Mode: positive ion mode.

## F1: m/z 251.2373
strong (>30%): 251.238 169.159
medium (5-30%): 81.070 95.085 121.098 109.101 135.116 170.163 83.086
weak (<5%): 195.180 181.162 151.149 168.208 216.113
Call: The ion is C17H31O+. tR 6.3 min.
Ranked candidates for C17H30O [M+H]+: CC1CCCCC1(O)C1CC2CCC1(C)C2(C)C: 0.08; CC1CCC2(O)CC(C3CCCCC3)CCC12C: 0.04; CC1CCCC(C2CC3CC2C(C)C3(C)C)C1O: 0.03; not listed: 0.85
Fragment ions: 81.070 = C6H9+; 83.086 = C6H11+; 95.085 = C7H11+; 109.101 = C8H13+; 151.149 = C11H19+; 169.159 = C11H21O+ loss of C6H10; 251.238 = C17H31O+ precursor

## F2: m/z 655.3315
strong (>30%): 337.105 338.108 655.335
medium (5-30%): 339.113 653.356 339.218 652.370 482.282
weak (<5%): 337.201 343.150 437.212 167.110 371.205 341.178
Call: Formula only (level 4): C36H40F2N8O2, [M+H]+. tR 4.9 min.
Fragment ions: 167.110 = C5H13F2N4+; 337.105 = C21H15F2O2+; 338.108 = C22H13FN3+; 655.335 = C36H41F2N8O2+ precursor

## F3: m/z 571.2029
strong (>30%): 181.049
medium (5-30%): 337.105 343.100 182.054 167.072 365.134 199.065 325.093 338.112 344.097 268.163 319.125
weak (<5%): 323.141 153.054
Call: Ion C26H35O14+, likely [M+H]+ of C26H34O14; structure open. Likely class: Tannins. tR 2.5 min.
Fragment ions: 153.054 = C8H9O3+; 181.049 = C9H9O4+; 319.125 = C10H23O11+; 325.093 = C15H17O8+

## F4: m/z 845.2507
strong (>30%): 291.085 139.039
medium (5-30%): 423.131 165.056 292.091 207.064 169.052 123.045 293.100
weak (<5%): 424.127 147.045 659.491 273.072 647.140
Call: The ion is C40H45O20+. Likely class: Flavonoids. tR 1.6 min.
Ranked candidates for C20H22O10 [2M+H]+: Oc1ccc(C2Oc3cc(OC4OCC(O)C(O)C4O)cc(O)c3CC2O)cc1O: 0.30; OCC1OC(Oc2cc(O)c3c(c2)OC(c2ccc(O)c(O)c2)C(O)C3)C(O)C1O: 0.08; not listed: 0.62
Fragment ions: 123.045 = C7H7O2+; 139.039 = C7H7O3+; 291.085 = C15H15O6+

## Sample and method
MS platform: maXis
This injection: run type: blank
Dataset: Danone fermentation study
